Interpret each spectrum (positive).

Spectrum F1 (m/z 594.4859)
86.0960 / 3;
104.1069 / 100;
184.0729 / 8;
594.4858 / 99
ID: Ion formula C32H69NO6P+; adduct and structure open.
Peaks: 104.1069: C5H14NO+; 184.0729: C5H15NO4P+; 594.4858: C32H69NO6P+ (precursor)

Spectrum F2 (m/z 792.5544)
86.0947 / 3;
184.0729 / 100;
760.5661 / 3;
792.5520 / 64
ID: Ion formula C45H79NO8P+; adduct and structure open.
Peaks: 184.0729: C5H15NO4P+; 792.5520: C45H79NO8P+ (precursor)

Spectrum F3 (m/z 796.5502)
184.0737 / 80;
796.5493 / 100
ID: Likely formula C44H78NO9P ([M+H]+, ion C44H79NO9P+).
Peaks: 184.0737: C5H15NO4P+; 796.5493: C44H79NO9P+ (precursor)

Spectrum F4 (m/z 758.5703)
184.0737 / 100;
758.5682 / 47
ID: Likely formula C42H80NO8P ([M+H]+, ion C42H81NO8P+).
Peaks: 184.0737: C5H15NO4P+; 758.5682: C42H81NO8P+ (precursor)

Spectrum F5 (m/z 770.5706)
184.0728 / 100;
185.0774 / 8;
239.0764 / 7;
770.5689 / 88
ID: Ion formula C43H81NO8P+; adduct and structure open.
Peaks: 184.0728: C5H15NO4P+; 770.5689: C43H81NO8P+ (precursor)

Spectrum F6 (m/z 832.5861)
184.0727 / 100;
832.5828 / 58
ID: Likely formula C48H82NO8P ([M+H]+, ion C48H83NO8P+). Likely class: Glycerophospholipids.
Peaks: 184.0727: C5H15NO4P+; 832.5828: C48H83NO8P+ (precursor)

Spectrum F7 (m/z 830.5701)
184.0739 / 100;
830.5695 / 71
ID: Ion formula C48H81NO8P+; adduct and structure open.
Peaks: 184.0739: C5H15NO4P+; 830.5695: C48H81NO8P+ (precursor)

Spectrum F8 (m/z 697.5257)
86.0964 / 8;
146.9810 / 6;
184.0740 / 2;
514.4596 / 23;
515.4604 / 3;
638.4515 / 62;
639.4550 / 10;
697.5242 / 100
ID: Lipid SM 32:1;O2 (C37H75N2O6P, [M+Na]+); chains and positions are not fixed.
Peaks: 86.0964: C5H12N+; 146.9810: C2H5NaO4P+; 638.4515: C34H66NNaO6P+ (loss of C3H9N); 697.5242: C37H75N2NaO6P+ (precursor)

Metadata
Source: Homo sapiens
MS platform: 6545 Q-TOF LC/MS
Dose: 10 uL injection
Dataset: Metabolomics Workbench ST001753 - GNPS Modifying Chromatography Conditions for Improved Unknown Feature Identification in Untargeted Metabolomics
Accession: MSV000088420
